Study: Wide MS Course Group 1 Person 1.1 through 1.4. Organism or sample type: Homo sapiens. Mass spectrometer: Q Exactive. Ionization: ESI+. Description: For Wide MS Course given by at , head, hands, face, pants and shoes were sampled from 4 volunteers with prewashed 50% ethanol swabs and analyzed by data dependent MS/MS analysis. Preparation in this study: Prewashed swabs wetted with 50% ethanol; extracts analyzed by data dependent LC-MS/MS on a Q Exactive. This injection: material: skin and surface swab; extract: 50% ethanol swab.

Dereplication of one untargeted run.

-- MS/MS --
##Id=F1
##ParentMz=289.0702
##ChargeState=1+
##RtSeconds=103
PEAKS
139.0387[100] "C7H7O3+"
123.0440[57] "C7H7O2+"
147.0437[18] "C9H7O2+"
165.0543[17] "C9H9O3+"
207.0648[10] "C11H11O4+ (loss of C4H2O2)"
161.0594[5] "C10H9O2+"
151.0387[4]
163.0386[3]
179.0699[3]
Annotation: Ion formula C15H13O6+; adduct and structure open. Likely class: Flavonoids.

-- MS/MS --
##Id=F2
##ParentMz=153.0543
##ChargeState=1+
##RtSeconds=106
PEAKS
95.0496[100] "C6H7O+ (loss of C2H2O2)"
125.0598[38] "C7H9O2+ (loss of CO)"
153.0545[20] "precursor"
139.0388[20] "C7H7O3+ (loss of CH2)"
113.9639[13]
111.0444[11] "C6H7O2+ (loss of C2H2O)"
93.0703[11]
107.0859[11]
110.0365[10] "C6H6O2+•"
111.0806[9]
135.0805[8]
96.0528[8]
109.0650[8] "C7H9O+ (loss of CO2)"
107.0494[7] "C7H7O+ (loss of CH2O2)"
79.0548[7] "C6H7+ (loss of C2H2O3)"
81.0704[7] "C6H9+ (loss of C2O3)"
131.9741[6]
135.0441[5] "C8H7O2+ (loss of H2O)"
Annotation: Ion formula C8H9O3+; adduct and structure open. May be an in-source fragment.

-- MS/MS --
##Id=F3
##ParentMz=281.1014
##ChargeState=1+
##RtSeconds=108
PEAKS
263.0912[100] "C14H15O5+ (loss of H2O)"
81.0340[62] "C5H5O+"
221.0806[54] "C12H13O4+ (loss of C2H4O2)"
281.1056[37] "precursor"
223.0984[27]
235.0961[22] "C13H15O4+ (loss of CH2O2)"
206.0570[20] "C11H10O4+•"
264.0945[20]
204.0778[18] "C12H12O3+•"
220.0727[17] "C12H12O4+•"
191.0703[15] "C11H11O3+ (loss of C3H6O3)"
209.0806[14] "C11H13O4+ (loss of C3H4O2)"
219.0655[13] "C12H11O4+ (loss of C2H6O2)"
192.0775[12] "C11H12O3+•"
151.0762[11] "C9H11O2+"
251.0952[10]
234.0888[10]
222.0846[10]
Annotation: Ion formula C14H17O6+; adduct and structure open.

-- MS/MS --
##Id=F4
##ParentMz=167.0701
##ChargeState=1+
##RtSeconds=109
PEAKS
167.0702[100] "precursor"
141.0545[49] "C7H9O3+ (loss of C2H2)"
84.9602[26]
109.0650[18] "C7H9O+ (loss of C2H2O2)"
109.0287[17] "C6H5O2+ (loss of C3H6O)"
111.0443[14] "C6H7O2+ (loss of C3H4O)"
107.0858[12]
123.0442[9] "C7H7O2+ (loss of C2H4O)"
123.0805[8]
126.0312[8] "C6H6O3+•"
125.0599[8] "C7H9O2+ (loss of C2H2O)"
149.0960[7]
81.0704[7] "C6H9+ (loss of C3H2O3)"
151.0390[7] "C8H7O3+ (loss of CH4)"
102.9706[6]
141.0907[5]
95.0859[5] "C7H11+ (loss of C2O3)"
79.0548[5] "C6H7+ (loss of C3H4O3)"
Annotation: Ion formula C9H11O3+; adduct and structure open.

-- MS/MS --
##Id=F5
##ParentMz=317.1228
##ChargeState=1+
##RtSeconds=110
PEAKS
194.0572[100] "C10H10O4+•"
209.0806[71] "C11H13O4+"
197.0806[70] "C10H13O4+"
263.0910[45] "C14H15O5+ (loss of 3 H2O)"
102.0917[43]
182.0572[31] "C9H10O4+•"
167.0701[26] "C9H11O3+"
185.0806[26] "C9H13O4+"
281.1015[25] "C14H17O6+ (loss of 2 H2O)"
251.0909[20] "C13H15O5+ (loss of CH6O3)"
178.0623[18] "C10H10O3+•"
195.0617[17]
235.0960[16] "C13H15O4+ (loss of CH6O4)"
221.0803[16] "C12H13O4+ (loss of C2H8O4)"
227.0912[16] "C11H15O5+ (loss of C3H6O3)"
81.0340[15] "C5H5O+"
170.0571[12] "C8H10O4+•"
198.0840[10]
Annotation: C14H21O8+; most likely C14H20O8 as [M+H]+. No structure assigned.

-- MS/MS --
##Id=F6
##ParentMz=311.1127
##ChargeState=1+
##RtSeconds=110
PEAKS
221.0806[100] "C12H13O4+ (loss of C3H6O3)"
197.0809[40] "C10H13O4+"
236.0678[33] "C12H12O5+•"
206.0571[29] "C11H10O4+•"
251.0953[28]
223.0967[21] "C12H15O4+ (loss of C3H4O3)"
192.0779[18] "C11H12O3+•"
275.0912[16] "C15H15O5+ (loss of 2 H2O)"
211.0756[16] "C14H11O2+"
103.0393[16] "C4H7O3+"
220.0763[13]
222.0840[12]
247.0962[11] "C14H15O4+ (loss of CH2O2 + H2O)"
191.0702[11] "C11H11O3+"
209.0811[11] "C11H13O4+"
311.1143[10] "precursor"
293.1069[9]
195.1042[9]
Annotation: Ion formula C15H19O7+; adduct and structure open.

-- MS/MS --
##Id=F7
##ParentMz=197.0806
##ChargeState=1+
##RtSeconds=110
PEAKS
182.0573[100] "C9H10O4+•"
151.0389[69] "C8H7O3+ (loss of C2H6O)"
197.0806[42] "precursor"
95.0495[25] "C6H7O+"
179.0703[23] "C10H11O3+ (loss of H2O)"
125.0599[19] "C7H9O2+ (loss of C3H4O2)"
181.0859[17]
140.0468[15] "C7H8O3+•"
137.0960[12]
183.0607[11]
179.1063[10]
152.0454[10]
97.0652[10] "C6H9O+"
83.0497[9] "C5H7O+"
135.0805[9]
137.0597[9] "C8H9O2+ (loss of C2H4O2)"
139.0752[9] "C8H11O2+ (loss of C2H2O2)"
93.0703[9] "C7H9+"
Annotation: Ion formula C10H13O4+; adduct and structure open.

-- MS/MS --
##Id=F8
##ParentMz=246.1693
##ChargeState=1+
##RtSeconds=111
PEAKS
86.0969[100]
99.0444[75] "C5H7O2+"
124.0870[53]
211.1326[49] "C12H19O3+ (loss of H2O + NH3)"
153.0908[41] "C9H13O2+ (loss of C3H11NO2)"
95.0495[40] "C6H7O+"
135.0805[37]
193.1223[35] "C12H17O2+ (loss of 2 H2O + NH3)"
169.1222[34] "C10H17O2+ (loss of C2H7NO2)"
109.0650[25] "C7H9O+"
151.1117[21] "C10H15O+ (loss of C2H9NO3)"
211.0967[14]
218.0844[14]
175.1140[13]
133.1030[13]
87.1012[11]
246.1681[10] "precursor"
123.0805[9]
Annotation: Ion formula C12H24NO4+; adduct and structure open.
